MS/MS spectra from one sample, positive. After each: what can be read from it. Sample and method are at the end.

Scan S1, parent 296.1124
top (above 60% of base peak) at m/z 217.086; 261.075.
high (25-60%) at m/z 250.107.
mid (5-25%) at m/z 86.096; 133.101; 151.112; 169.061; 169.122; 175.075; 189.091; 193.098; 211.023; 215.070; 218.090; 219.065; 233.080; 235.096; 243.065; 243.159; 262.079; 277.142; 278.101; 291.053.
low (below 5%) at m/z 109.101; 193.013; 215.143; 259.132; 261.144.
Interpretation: Composition C14H18NO6+; not identified further. Eluted at 209 s.
Peak formulas, by exact mass: 109.101: C8H13+ | 133.101: C10H13+ | 151.112: C10H15O+ | 175.075: C11H11O2+ | 189.091: C12H13O2+ | 193.013: C9H5O5+ | 211.023: C9H7O6+ | 215.070: C13H11O3+ | 217.086: C13H13O3+ | 219.065: C12H11O4+ | 233.080: C13H13O4+ | 235.096: C13H15O4+ | 243.065: C14H11O4+ | 250.107: C13H16NO4+ | 261.075: C14H13O5+ | 278.101: C14H16NO5+

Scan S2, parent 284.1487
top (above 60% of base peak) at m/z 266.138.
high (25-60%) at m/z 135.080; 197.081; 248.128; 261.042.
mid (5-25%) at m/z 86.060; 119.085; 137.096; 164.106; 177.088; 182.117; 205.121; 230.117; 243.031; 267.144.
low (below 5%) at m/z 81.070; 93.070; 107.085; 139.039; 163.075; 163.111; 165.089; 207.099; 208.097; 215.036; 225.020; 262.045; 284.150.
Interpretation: Composition C14H22NO5+; not identified further. Eluted at 206 s.
Peak formulas, by exact mass: 86.060: C4H8NO+ | 93.070: C7H9+ | 107.085: C8H11+ | 119.085: C9H11+ | 135.080: C9H11O+ | 137.096: C9H13O+ | 139.039: C7H7O3+ | 163.075: C10H11O2+ | 164.106: C10H14NO+ | 182.117: C10H16NO2+ | 197.081: C10H13O4+ | 205.121: C13H17O2+ | 230.117: C14H16NO2+ | 248.128: C14H18NO3+ | 266.138: C14H20NO4+ | 284.150: C14H22NO5+ (precursor)

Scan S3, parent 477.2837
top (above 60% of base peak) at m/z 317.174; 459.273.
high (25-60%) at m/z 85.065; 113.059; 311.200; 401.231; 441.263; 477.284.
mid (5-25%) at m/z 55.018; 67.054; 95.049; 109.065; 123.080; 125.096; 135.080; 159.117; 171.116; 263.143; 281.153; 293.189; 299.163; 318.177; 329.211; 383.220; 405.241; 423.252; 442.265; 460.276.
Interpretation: Composition C27H41O7+; not identified further. Eluted at 193 s.
Peak formulas, by exact mass: 55.018: C3H3O+ | 67.054: C5H7+ | 85.065: C5H9O+ | 95.049: C6H7O+ | 109.065: C7H9O+ | 113.059: C6H9O2+ | 123.080: C8H11O+ | 125.096: C8H13O+ | 135.080: C9H11O+ | 159.117: C12H15+ | 171.116: C13H15+ | 299.163: C19H23O3+ | 311.200: C21H27O2+ | 317.174: C19H25O4+ | 329.211: C21H29O3+ | 383.220: C24H31O4+ | 401.231: C24H33O5+ | 405.241: C27H33O3+ | 423.252: C27H35O4+ | 441.263: C27H37O5+ | 459.273: C27H39O6+ | 477.284: C27H41O7+ (precursor)

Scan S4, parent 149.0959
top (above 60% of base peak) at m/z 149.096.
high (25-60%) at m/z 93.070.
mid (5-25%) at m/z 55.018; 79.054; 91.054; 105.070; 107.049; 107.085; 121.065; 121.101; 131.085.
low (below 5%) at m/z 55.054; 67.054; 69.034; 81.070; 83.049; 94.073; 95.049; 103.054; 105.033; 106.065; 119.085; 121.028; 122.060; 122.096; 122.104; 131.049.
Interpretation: Composition C10H13O+; not identified further. Eluted at 198 s.
Peak formulas, by exact mass: 55.018: C3H3O+ | 55.054: C4H7+ | 67.054: C5H7+ | 79.054: C6H7+ | 91.054: C7H7+ | 93.070: C7H9+ | 95.049: C6H7O+ | 103.054: C8H7+ | 105.070: C8H9+ | 107.049: C7H7O+ | 107.085: C8H11+ | 121.065: C8H9O+ | 121.101: C9H13+ | 131.085: C10H11+ | 149.096: C10H13O+ (precursor)

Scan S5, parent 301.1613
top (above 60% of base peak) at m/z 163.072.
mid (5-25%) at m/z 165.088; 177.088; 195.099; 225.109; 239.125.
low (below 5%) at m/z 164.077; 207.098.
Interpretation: Ion C11H21N6O4+, likely [M+H]+ of C11H20N6O4; structure open. Eluted at 198 s.
Possible structures (probability): COCNc1nc(N(CO)COC)nc(N(CO)COC)n1 as [M+H-H2O]+ 18% | COCNc1nc(NC(C)=O)nc(N(COC)COC)n1 as [M+H]+ 7% | COCN(CO)c1nc(NCO)nc(N(COC)COC)n1 as [M+H-H2O]+ 6% | COCNc1nc(N(C)COC)nc(N(C=O)COC)n1 as [M+H]+ 4% | other 65%
Peak formulas, by exact mass: 163.072: C6H7N6+ | 165.088: C6H9N6+ | 195.099: C7H11N6O+ | 225.109: C8H13N6O2+ | 239.125: C9H15N6O2+

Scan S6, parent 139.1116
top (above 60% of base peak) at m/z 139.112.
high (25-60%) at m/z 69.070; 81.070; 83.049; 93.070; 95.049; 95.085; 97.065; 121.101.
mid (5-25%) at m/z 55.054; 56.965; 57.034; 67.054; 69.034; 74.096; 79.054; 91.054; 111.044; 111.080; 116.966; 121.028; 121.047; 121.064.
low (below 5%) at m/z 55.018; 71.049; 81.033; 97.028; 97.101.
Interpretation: Composition C9H15O+; not identified further. Eluted at 199 s.
Peak formulas, by exact mass: 55.018: C3H3O+ | 55.054: C4H7+ | 57.034: C3H5O+ | 67.054: C5H7+ | 69.034: C4H5O+ | 69.070: C5H9+ | 71.049: C4H7O+ | 79.054: C6H7+ | 81.033: C5H5O+ | 81.070: C6H9+ | 83.049: C5H7O+ | 91.054: C7H7+ | 93.070: C7H9+ | 95.049: C6H7O+ | 95.085: C7H11+ | 97.065: C6H9O+ | 97.101: C7H13+ | 111.080: C7H11O+ | 121.101: C9H13+ | 139.112: C9H15O+ (precursor)

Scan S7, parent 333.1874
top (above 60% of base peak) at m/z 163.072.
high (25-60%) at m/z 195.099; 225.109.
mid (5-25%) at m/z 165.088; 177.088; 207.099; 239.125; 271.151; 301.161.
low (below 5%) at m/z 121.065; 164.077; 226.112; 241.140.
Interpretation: Ion C12H25N6O5+, likely [M+H]+ of C12H24N6O5; structure open. Eluted at 200 s.
Possible structures for C12H24N6O5 [M+H]+ (probability): COCN(COC)c1nc(NCO)nc(N(COC)COC)n1 47% | COCNc1nc(N(CO)COC)nc(N(COC)COC)n1 30% | other 23%
Peak formulas, by exact mass: 163.072: C6H7N6+ | 165.088: C6H9N6+ | 177.088: C7H9N6+ | 239.125: C9H15N6O2+ | 271.151: C10H19N6O3+ | 301.161: C11H21N6O4+

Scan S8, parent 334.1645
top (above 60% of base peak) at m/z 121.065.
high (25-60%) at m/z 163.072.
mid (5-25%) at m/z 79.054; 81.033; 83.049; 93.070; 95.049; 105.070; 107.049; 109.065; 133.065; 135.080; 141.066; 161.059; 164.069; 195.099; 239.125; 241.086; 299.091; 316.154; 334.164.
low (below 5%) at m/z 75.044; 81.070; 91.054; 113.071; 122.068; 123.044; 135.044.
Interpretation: Composition C18H24NO5+; not identified further. Eluted at 196 s.
Peak formulas, by exact mass: 75.044: C3H7O2+ | 79.054: C6H7+ | 81.033: C5H5O+ | 81.070: C6H9+ | 83.049: C5H7O+ | 91.054: C7H7+ | 93.070: C7H9+ | 95.049: C6H7O+ | 105.070: C8H9+ | 107.049: C7H7O+ | 109.065: C7H9O+ | 121.065: C8H9O+ | 123.044: C7H7O2+ | 133.065: C9H9O+ | 135.044: C8H7O2+ | 135.080: C9H11O+ | 161.059: C10H9O2+ | 164.069: C9H10NO2+ | 241.086: C15H13O3+ | 316.154: C18H22NO4+ | 334.164: C18H24NO5+ (precursor)

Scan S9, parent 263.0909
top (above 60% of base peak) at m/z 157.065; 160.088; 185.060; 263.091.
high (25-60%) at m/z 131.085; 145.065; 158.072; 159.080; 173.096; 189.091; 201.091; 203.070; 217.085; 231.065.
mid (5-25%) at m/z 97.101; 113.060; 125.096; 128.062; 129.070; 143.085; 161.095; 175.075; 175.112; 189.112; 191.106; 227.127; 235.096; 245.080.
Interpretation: Composition C14H15O5+; not identified further. Eluted at 200 s.
Possible structures for C14H14O5 [M+H]+ (probability): COc1cc(C)c2c(c1)C1OC(=O)CC1(C)OC2=O 6% | COC(=O)C12CC(=O)OC1c1cc(OC)ccc1C2 5% | CC=C1C(=O)OC23C=CC4C(OC)=COC(OC12)C43 (in silico) 5% | COC(=O)C1=CC2C=C(C)C1C1(CCC(=O)O1)C2=O 3% | other 81%
Peak formulas, by exact mass: 113.060: C6H9O2+ | 128.062: C10H8+• | 129.070: C10H9+ | 131.085: C10H11+ | 143.085: C11H11+ | 145.065: C10H9O+ | 157.065: C11H9O+ | 158.072: C11H10O+• | 159.080: C11H11O+ | 160.088: C11H12O+• | 161.095: C11H13O+ | 173.096: C12H13O+ | 175.075: C11H11O2+ | 175.112: C12H15O+ | 185.060: C12H9O2+ | 189.091: C12H13O2+ | 191.106: C12H15O2+ | 201.091: C13H13O2+ | 203.070: C12H11O3+ | 217.085: C13H13O3+ | 231.065: C13H11O4+ | 235.096: C13H15O4+ | 245.080: C14H13O4+ | 263.091: C14H15O5+ (precursor)

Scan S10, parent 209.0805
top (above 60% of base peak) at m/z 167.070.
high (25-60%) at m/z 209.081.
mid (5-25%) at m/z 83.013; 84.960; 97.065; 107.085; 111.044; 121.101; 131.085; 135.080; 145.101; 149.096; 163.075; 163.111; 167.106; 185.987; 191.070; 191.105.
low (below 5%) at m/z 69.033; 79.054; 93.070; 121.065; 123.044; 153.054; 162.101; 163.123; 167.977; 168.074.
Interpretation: Composition C11H13O4+; not identified further. Eluted at 204 s.
Peak formulas, by exact mass: 83.013: C4H3O2+ | 93.070: C7H9+ | 97.065: C6H9O+ | 107.085: C8H11+ | 111.044: C6H7O2+ | 121.101: C9H13+ | 131.085: C10H11+ | 135.080: C9H11O+ | 153.054: C8H9O3+ | 163.075: C10H11O2+ | 167.070: C9H11O3+ | 191.070: C11H11O3+ | 209.081: C11H13O4+ (precursor)

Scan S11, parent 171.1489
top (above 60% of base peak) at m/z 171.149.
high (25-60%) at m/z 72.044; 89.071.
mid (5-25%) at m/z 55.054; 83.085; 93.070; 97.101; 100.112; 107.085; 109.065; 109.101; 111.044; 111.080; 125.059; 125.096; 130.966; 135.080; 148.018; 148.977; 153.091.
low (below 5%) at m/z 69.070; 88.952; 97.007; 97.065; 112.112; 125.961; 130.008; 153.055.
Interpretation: Ion C9H19N2O+, likely [M+H]+ of C9H18N2O; structure open. Eluted at 205 s.
Peak formulas, by exact mass: 55.054: C4H7+ | 69.070: C5H9+ | 72.044: C3H6NO+ | 83.085: C6H11+ | 89.071: C3H9N2O+ | 93.070: C7H9+ | 97.065: C6H9O+ | 97.101: C7H13+ | 100.112: C6H14N+ | 107.085: C8H11+ | 109.101: C8H13+ | 111.080: C7H11O+ | 112.112: C7H14N+ | 125.096: C8H13O+ | 171.149: C9H19N2O+ (precursor)

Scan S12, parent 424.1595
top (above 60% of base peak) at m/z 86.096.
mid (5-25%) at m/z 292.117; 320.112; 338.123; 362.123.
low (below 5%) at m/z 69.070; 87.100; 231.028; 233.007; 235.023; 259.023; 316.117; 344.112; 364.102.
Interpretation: Ion C20H26NO9+, likely [M+H]+ of C20H25NO9; structure open. Eluted at 203 s.
Peak formulas, by exact mass: 69.070: C5H9+ | 86.096: C5H12N+ | 292.117: C15H18NO5+ | 320.112: C16H18NO6+ | 338.123: C16H20NO7+ | 362.123: C18H20NO7+

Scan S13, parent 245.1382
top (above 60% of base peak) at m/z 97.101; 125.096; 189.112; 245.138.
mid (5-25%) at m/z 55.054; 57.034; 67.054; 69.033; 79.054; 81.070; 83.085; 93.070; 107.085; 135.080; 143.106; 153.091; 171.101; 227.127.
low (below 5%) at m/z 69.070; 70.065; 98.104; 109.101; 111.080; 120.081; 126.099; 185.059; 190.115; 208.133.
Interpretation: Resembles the [M+H]+ spectrum of Diethyl 2-methyl-3-oxosuccinate (CCOC(=O)C(=O)C(C)C(=O)OCC, m/z 203.0914); the precursor differs by +C3H6. So [M+H]+ of C12H20O5. The formula is firmer than the structure. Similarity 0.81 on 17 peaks. Eluted at 193 s.
Peak formulas, by exact mass: 55.054: C4H7+ | 57.034: C3H5O+ | 67.054: C5H7+ | 69.033: C4H5O+ | 69.070: C5H9+ | 79.054: C6H7+ | 81.070: C6H9+ | 83.085: C6H11+ | 93.070: C7H9+ | 97.101: C7H13+ | 107.085: C8H11+ | 109.101: C8H13+ | 111.080: C7H11O+ | 125.096: C8H13O+ | 135.080: C9H11O+ | 153.091: C9H13O2+ | 171.101: C9H15O3+ | 189.112: C9H17O4+ | 245.138: C12H21O5+ (precursor)

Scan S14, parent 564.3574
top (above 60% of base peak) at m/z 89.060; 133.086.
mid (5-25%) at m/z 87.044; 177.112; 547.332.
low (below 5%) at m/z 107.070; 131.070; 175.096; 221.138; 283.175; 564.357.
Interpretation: [M+NH4]+ of dodecaethylene glycol (C24H50O13); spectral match. OCCOCCOCCOCCOCCOCCOCCOCCOCCOCCOCCOCCO. (Organic oxygen compounds / Organooxygen compounds). Eluted at 193 s.
Peak formulas, by exact mass: 87.044: C4H7O2+ | 89.060: C4H9O2+ (piece *CCOCCO) | 131.070: C6H11O3+ | 133.086: C6H13O3+ (piece *CCOCCOCCO) | 175.096: C8H15O4+ | 177.112: C8H17O4+ (piece *CCOCCOCCOCCO) | 221.138: C10H21O5+ (piece *CCOCCOCCOCCOCCO) | 547.332: C24H51O13+ | 564.357: C24H54NO13+ (precursor)

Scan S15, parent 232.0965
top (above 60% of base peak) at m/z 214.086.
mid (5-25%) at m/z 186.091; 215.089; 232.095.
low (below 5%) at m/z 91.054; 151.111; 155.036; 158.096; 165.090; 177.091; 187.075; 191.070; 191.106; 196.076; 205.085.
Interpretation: Ion C13H14NO3+, likely [M+H]+ of C13H13NO3; structure open. Eluted at 208 s.
Peak formulas, by exact mass: 186.091: C12H12NO+ | 191.070: C11H11O3+ | 196.076: C13H10NO+ | 214.086: C13H12NO2+ | 232.095: C13H14NO3+ (precursor)

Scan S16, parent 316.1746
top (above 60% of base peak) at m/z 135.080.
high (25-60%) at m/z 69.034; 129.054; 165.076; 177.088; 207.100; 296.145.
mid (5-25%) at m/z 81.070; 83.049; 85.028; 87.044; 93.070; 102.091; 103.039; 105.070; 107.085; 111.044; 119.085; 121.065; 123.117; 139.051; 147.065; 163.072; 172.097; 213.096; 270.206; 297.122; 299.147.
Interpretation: Ion C15H26NO6+, likely [M+NH4]+ of C15H22O6; structure open. Eluted at 199 s.
Peak formulas, by exact mass: 69.034: C4H5O+ | 81.070: C6H9+ | 83.049: C5H7O+ | 85.028: C4H5O2+ | 87.044: C4H7O2+ | 93.070: C7H9+ | 103.039: C4H7O3+ | 105.070: C8H9+ | 107.085: C8H11+ | 111.044: C6H7O2+ | 119.085: C9H11+ | 121.065: C8H9O+ | 123.117: C9H15+ | 129.054: C6H9O3+ | 135.080: C9H11O+ | 147.065: C6H11O4+ | 165.076: C6H13O5+ | 172.097: C8H14NO3+ | 299.147: C15H23O6+

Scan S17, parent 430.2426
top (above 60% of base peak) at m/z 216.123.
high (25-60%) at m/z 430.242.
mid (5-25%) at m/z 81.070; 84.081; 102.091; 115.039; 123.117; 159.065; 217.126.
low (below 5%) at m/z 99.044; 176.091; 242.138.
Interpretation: Composition C21H36NO8+; not identified further. Class: Carboxylic acids and derivatives. Eluted at 202 s.
Peak formulas, by exact mass: 81.070: C6H9+ | 84.081: C5H10N+ | 102.091: C5H12NO+ | 115.039: C5H7O3+ | 123.117: C9H15+ | 159.065: C7H11O4+ | 176.091: C7H14NO4+ | 216.123: C10H18NO4+ | 430.242: C21H36NO8+ (precursor)

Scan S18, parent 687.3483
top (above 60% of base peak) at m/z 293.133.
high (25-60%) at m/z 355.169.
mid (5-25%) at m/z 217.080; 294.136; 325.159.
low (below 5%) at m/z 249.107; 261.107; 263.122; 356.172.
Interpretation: Ion C24H48N12NaO10+, likely [2M+Na]+ of C12H24N6O5; structure open. This ion alone may not settle the call. Eluted at 200 s.
Peak formulas, by exact mass: 217.080: C7H10N6NaO+

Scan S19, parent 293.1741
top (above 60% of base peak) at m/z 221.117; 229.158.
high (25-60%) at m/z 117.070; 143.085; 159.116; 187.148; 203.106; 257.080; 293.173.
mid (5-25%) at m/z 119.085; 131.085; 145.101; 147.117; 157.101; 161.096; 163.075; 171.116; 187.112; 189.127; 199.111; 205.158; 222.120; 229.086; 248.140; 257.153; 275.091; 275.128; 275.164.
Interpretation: Composition C17H25O4+; not identified further. Eluted at 207 s.
Peak formulas, by exact mass: 117.070: C9H9+ | 119.085: C9H11+ | 131.085: C10H11+ | 143.085: C11H11+ | 145.101: C11H13+ | 147.117: C11H15+ | 157.101: C12H13+ | 159.116: C12H15+ | 161.096: C11H13O+ | 163.075: C10H11O2+ | 171.116: C13H15+ | 187.112: C13H15O+ | 187.148: C14H19+ | 189.127: C13H17O+ | 199.111: C14H15O+ | 203.106: C13H15O2+ | 205.158: C14H21O+ | 221.117: C13H17O3+ | 229.158: C16H21O+ | 248.140: C15H20O3+• | 257.153: C17H21O2+ | 275.164: C17H23O3+ | 293.173: C17H25O4+ (precursor)

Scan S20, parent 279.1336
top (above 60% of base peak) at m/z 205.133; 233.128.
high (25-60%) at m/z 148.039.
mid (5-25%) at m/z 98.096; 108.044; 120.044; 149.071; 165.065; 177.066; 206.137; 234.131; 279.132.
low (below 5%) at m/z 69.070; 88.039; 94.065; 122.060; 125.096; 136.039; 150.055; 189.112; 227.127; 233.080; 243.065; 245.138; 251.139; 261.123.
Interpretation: Tentative composition C14H19N2O4+. Eluted at 194 s.
Peak formulas, by exact mass: 98.096: C6H12N+ | 108.044: C6H6NO+ | 120.044: C7H6NO+ | 136.039: C7H6NO2+ | 148.039: C8H6NO2+ | 149.071: C8H9N2O+ | 165.065: C8H9N2O2+ | 177.066: C9H9N2O2+ | 205.133: C12H17N2O+ | 233.128: C13H17N2O2+ | 279.132: C14H19N2O4+ (precursor)

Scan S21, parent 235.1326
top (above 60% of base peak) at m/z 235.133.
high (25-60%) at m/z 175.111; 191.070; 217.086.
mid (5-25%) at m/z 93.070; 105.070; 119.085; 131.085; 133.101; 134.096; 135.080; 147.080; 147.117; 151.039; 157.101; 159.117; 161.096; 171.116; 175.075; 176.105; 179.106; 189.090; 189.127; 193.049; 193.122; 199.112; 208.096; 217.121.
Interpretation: Composition C14H19O3+; not identified further. Eluted at 196 s.
Peak formulas, by exact mass: 93.070: C7H9+ | 105.070: C8H9+ | 119.085: C9H11+ | 131.085: C10H11+ | 133.101: C10H13+ | 135.080: C9H11O+ | 147.080: C10H11O+ | 147.117: C11H15+ | 151.039: C8H7O3+ | 157.101: C12H13+ | 159.117: C12H15+ | 161.096: C11H13O+ | 171.116: C13H15+ | 175.075: C11H11O2+ | 175.111: C12H15O+ | 179.106: C11H15O2+ | 189.090: C12H13O2+ | 189.127: C13H17O+ | 191.070: C11H11O3+ | 193.122: C12H17O2+ | 199.112: C14H15O+ | 217.121: C14H17O2+ | 235.133: C14H19O3+ (precursor)

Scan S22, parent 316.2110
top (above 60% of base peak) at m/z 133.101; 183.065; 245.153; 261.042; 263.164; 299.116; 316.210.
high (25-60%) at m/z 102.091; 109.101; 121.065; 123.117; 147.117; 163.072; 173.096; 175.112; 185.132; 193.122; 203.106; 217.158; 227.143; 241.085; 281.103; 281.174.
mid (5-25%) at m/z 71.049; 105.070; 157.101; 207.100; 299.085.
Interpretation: Composition C16H30NO5+; not identified further. Eluted at 194 s.
Peak formulas, by exact mass: 71.049: C4H7O+ | 105.070: C8H9+ | 109.101: C8H13+ | 121.065: C8H9O+ | 123.117: C9H15+ | 133.101: C10H13+ | 147.117: C11H15+ | 157.101: C12H13+ | 173.096: C12H13O+ | 185.132: C14H17+ | 203.106: C13H15O2+ | 217.158: C15H21O+ | 227.143: C16H19O+ | 245.153: C16H21O2+ | 263.164: C16H23O3+ | 281.174: C16H25O4+ | 316.210: C16H30NO5+ (precursor)

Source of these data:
Organism: Alternaria
Acquired on: Q Exactive
Sample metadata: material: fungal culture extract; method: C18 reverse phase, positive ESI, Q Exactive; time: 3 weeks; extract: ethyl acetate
Data set: Chemical and Genetic Fungal Diversity
